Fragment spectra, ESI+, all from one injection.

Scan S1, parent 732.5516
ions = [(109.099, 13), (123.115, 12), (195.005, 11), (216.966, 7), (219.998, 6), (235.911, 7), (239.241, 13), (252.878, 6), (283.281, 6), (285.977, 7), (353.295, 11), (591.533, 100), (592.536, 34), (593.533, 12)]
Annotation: [M+H]+ of PE 35:1, C40H78NO8P (rule-based lipid annotation). tR 913 s.
Fragment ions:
  593.533 = C34H74O5P+
  591.533 = C38H71O4+
  195.005 = C5H8O6P+
  123.115 = C9H15+

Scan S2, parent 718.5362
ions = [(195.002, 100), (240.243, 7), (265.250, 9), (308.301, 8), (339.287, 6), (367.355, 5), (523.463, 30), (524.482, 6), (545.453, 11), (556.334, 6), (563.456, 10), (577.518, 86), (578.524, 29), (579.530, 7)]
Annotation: Level 3: PE 34:1 | C39H76NO8P | [M+H]+. tR 165 s.
Fragment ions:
  577.518 = C37H69O4+
  524.482 = C36H62NO+
  367.355 = C24H47O2+
  339.287 = C21H39O3+
  265.250 = C18H33O+

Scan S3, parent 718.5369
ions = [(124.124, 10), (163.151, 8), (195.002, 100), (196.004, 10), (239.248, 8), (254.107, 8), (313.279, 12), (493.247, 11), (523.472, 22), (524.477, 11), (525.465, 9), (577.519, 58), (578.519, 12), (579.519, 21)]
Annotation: Fragments are those of a phosphatidylethanolamine. Mass fits PE 34:1, C39H76NO8P, as [M+H]+. tR 198 s.
Fragment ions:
  577.519 = C37H69O4+
  523.472 = C33H63O4+

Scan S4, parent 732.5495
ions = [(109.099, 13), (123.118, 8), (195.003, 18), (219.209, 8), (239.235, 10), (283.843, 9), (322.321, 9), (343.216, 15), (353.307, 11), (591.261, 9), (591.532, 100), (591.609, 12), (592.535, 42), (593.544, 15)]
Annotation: [M+H]+ of PE 35:1, C40H78NO8P (rule-based lipid annotation). Only the total of carbons and double bonds is known. tR 880 s.
Fragment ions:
  591.532 = C38H71O4+
  353.307 = C22H41O3+
  239.235 = C16H31O+
  219.209 = C16H27+
  195.003 = C5H8O6P+
  123.118 = C9H15+

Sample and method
MS platform: maXis
Run type: blank
Data set: Cave Bacteria Metabolic Profiling
Repository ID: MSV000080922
